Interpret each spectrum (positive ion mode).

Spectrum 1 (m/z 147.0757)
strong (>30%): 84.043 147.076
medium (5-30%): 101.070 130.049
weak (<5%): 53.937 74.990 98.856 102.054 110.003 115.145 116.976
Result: C5H10N2O3, seen as [M+H]+; assigned to Glutamine, NC(=O)CCC(N)C(=O)O. Likely class: Carboxylic acids and derivatives. tR 758 s.
Annotated peaks: 147.076 C5H11N2O3+ (precursor); 130.049 C5H8NO3+ (loss of NH3); 101.070 C4H9N2O+ (loss of CH2O2); 84.043 C4H6NO+ (loss of CH5NO2)
Ranked candidates for C5H10N2O3 [M+H]+: Glutamine, NC(=O)CCC(N)C(=O)O, p=0.91; none of these, p=0.09

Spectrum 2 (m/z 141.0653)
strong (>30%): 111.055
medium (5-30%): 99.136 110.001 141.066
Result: C6H9N2O2+; most likely C6H8N2O2 as [M+H]+. No structure assigned. tR 566 s.
Annotated peaks: 141.066 C6H9N2O2+ (precursor); 111.055 C5H7N2O+ (loss of CH2O)

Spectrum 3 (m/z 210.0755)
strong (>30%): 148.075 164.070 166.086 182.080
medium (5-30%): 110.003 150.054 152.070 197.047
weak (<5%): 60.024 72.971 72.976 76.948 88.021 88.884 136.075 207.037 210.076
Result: C10H12NO4+; most likely C10H11NO4 as [M+H]+. No structure assigned. tR 807 s.
Annotated peaks: 210.076 C10H12NO4+ (precursor); 182.080 C9H12NO3+ (loss of CO); 166.086 C9H12NO2+ (loss of CO2); 164.070 C9H10NO2+ (loss of CH2O2); 152.070 C8H10NO2+ (loss of C2H2O2); 150.054 C8H8NO2+ (loss of C2H4O2); 148.075 C9H10NO+ (loss of CH2O3); 136.075 C8H10NO+ (loss of C2H2O3)

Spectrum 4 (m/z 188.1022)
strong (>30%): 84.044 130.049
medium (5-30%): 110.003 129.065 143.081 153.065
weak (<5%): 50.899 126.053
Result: C7H14N3O3+; most likely C7H13N3O3 as [M+H]+. No structure assigned. Likely class: Carboxylic acids and derivatives. tR 705 s.
Annotated peaks: 153.065 C7H9N2O2+ (loss of H2O + NH3); 143.081 C6H11N2O2+ (loss of CH3NO); 130.049 C5H8NO3+ (loss of C2H6N2); 129.065 C5H9N2O2+ (loss of C2H5NO); 84.044 C4H6NO+
Ranked candidates for C7H13N3O3 [M+H]+: CC(=N)NC(=O)CCC(N)C(=O)O (in silico), p=0.11; C=C(N)NC(CCC(N)=O)C(=O)O (in silico), p=0.06; none of these, p=0.83

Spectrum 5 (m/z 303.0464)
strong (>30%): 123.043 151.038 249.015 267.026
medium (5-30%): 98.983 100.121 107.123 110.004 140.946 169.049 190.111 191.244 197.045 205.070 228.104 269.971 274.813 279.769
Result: C8H16O10P+; most likely C8H15O10P as [M+H]+. No structure assigned. tR 841 s.
Annotated peaks: 267.026 C8H12O8P+ (loss of 2 H2O); 249.015 C8H10O7P+ (loss of 3 H2O); 205.070 C8H13O6+ (loss of H3PO4); 151.038 C8H7O3+; 123.043 C7H7O2+; 98.983 H4O4P+
Ranked candidates for C8H15O10P [M+H]+: O=C(O)CC1OC(COP(=O)(O)O)C(O)C(O)C1O, p=0.09; O=C(O)C(=O)CC(O)CC(O)C(O)COP(=O)(O)O (in silico), p=0.04; none of these, p=0.87

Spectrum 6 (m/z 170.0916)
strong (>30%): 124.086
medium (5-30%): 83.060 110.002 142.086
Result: C7H12N3O2+; most likely C7H11N3O2 as [M+H]+. No structure assigned. tR 662 s.
Annotated peaks: 124.086 C6H10N3+ (loss of CH2O2); 83.060 C4H7N2+ (loss of C3H5NO2)
Ranked candidates for C7H11N3O2 [M+H]+: N-Methylhistidine, CNC(Cc1cnc[nH]1)C(=O)O, p=0.28; 1-Methyl-L-histidine, Cn1cnc(CC(N)C(=O)O)c1, p=0.08; 3-(1H-imidazol-2-yl)-2-(methylamino)propanoic acid, CNC(Cc1ncc[nH]1)C(=O)O (in silico), p=0.03; none of these, p=0.61

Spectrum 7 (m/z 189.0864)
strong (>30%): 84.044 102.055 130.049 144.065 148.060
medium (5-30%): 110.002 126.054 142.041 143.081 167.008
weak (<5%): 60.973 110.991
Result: Ion formula C7H13N2O4+; adduct and structure open. Likely class: Carboxylic acids and derivatives. tR 672 s.
Annotated peaks: 148.060 C5H10NO4+ (loss of C2H3N); 144.065 C6H10NO3+ (loss of CH3NO); 143.081 C6H11N2O2+ (loss of CH2O2); 130.049 C5H8NO3+ (loss of C2H5NO); 126.054 C6H8NO2+ (loss of CH5NO2); 102.055 C4H8NO2+ (loss of C3H5NO2); 84.044 C4H6NO+

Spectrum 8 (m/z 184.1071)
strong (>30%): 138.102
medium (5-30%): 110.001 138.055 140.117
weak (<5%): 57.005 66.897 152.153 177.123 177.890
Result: C8H14N3O2+; most likely C8H13N3O2 as [M+H]+. No structure assigned. tR 570 s.
Annotated peaks: 140.117 C7H14N3+ (loss of CO2); 138.102 C7H12N3+ (loss of CH2O2); 138.055 C7H8NO2+ (loss of CH6N2)

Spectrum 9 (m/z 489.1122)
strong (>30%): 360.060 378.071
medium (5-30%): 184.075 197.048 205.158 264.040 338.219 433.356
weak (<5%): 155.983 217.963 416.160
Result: Ion formula C14H27N4O11P2+; adduct and structure open. Likely class: Pyrimidine nucleotides. tR 783 s.
Annotated peaks: 378.071 C10H22NO10P2+

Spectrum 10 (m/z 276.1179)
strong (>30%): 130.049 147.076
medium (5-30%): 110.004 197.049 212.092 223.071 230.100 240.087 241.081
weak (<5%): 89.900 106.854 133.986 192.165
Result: Ion formula C10H18N3O6+; adduct and structure open. Likely class: Carboxylic acids and derivatives. tR 772 s.
Annotated peaks: 241.081 C10H13N2O5+ (loss of H2O + NH3); 223.071 C10H11N2O4+ (loss of 2 H2O + NH3); 147.076 C5H11N2O3+; 130.049 C5H8NO3+

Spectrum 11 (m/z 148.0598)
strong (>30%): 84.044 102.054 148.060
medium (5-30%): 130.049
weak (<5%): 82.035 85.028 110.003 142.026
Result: C5H9NO4, seen as [M+H]+; assigned to glutamic acid, NC(CCC(=O)O)C(=O)O. Likely class: Carboxylic acids and derivatives. tR 733 s.
Annotated peaks: 148.060 C5H10NO4+ (precursor); 130.049 C5H8NO3+ (loss of H2O); 102.054 C4H8NO2+ (loss of CH2O2); 84.044 C4H6NO+ (loss of CH2O2 + H2O)
Ranked candidates for C5H9NO4 [M+H]+: glutamic acid, NC(CCC(=O)O)C(=O)O, p=0.92; none of these, p=0.08

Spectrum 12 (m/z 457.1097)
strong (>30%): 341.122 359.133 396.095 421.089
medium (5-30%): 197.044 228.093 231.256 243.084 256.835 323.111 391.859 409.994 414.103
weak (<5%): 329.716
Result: Neutral formula C17H21N4O9P ([M+H]+); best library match flavin mononucleotide, SMILES Cc1cc2nc3c(O)nc(=O)nc-3n(CC(O)C(O)C(O)COP(=O)(O)O)c2cc1C. A positional isomer or stereoisomer could give the same spectrum. (Nucleosides, nucleotides, and analogues > Flavin nucleotides). tR 546 s.
Annotated peaks: 421.089 C17H18N4O7P+ (loss of 2 H2O); 396.095 C16H19N3O7P+ (loss of CH3NO2); 359.133 C17H19N4O5+ (piece *CC(O)C(O)C(O)Cn1c2nc(=O)nc(O)c-2nc2cc(C)c(C)cc21)

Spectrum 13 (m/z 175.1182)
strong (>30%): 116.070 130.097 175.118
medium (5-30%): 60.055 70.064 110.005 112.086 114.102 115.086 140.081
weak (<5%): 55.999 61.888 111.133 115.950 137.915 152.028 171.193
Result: Ion formula C6H15N4O2+; adduct and structure open. Likely class: Carboxylic acids and derivatives. tR 1539 s.
Annotated peaks: 175.118 C6H15N4O2+ (precursor); 140.081 C6H10N3O+ (loss of H2O + NH3); 130.097 C5H12N3O+ (loss of CH3NO); 116.070 C5H10NO2+ (loss of CH5N3); 115.086 C5H11N2O+ (loss of CH4N2O); 114.102 C5H12N3+ (loss of CH3NO2); 112.086 C5H10N3+ (loss of CH5NO2); 70.064 C4H8N+

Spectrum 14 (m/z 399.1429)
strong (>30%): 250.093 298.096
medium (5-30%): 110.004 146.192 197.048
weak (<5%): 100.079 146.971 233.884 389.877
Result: Ion formula C15H23N6O5S+; adduct and structure open. Likely class: 5'-deoxyribonucleosides. tR 902 s.
Annotated peaks: 298.096 C11H16N5O3S+; 250.093 C10H12N5O3+

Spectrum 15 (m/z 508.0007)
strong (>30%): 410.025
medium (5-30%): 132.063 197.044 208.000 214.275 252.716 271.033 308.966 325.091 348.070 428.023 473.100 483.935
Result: Ion formula C10H17N5O13P3+; adduct and structure open. tR 822 s.
Annotated peaks: 410.025 C10H14N5O9P2+ (loss of H3PO4)

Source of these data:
Species: Schizosaccharomyces pombe
Mass spectrometer: LTQ Orbitrap Classic (Thermo Scientific)
Preparation in this study: Cell extracts analysed by HILIC (ZIC-pHILIC 150x2.1 mm, 5 um) on an LTQ Orbitrap with electrospray, positive mode, m/z 100-1000.
Material: cell extract
Dataset: MetaboLights MTBLS316 - GNPS Specific biomarkers for stochastic division patterns and starvation-induced quiescence under limited glucose levels in fission yeast
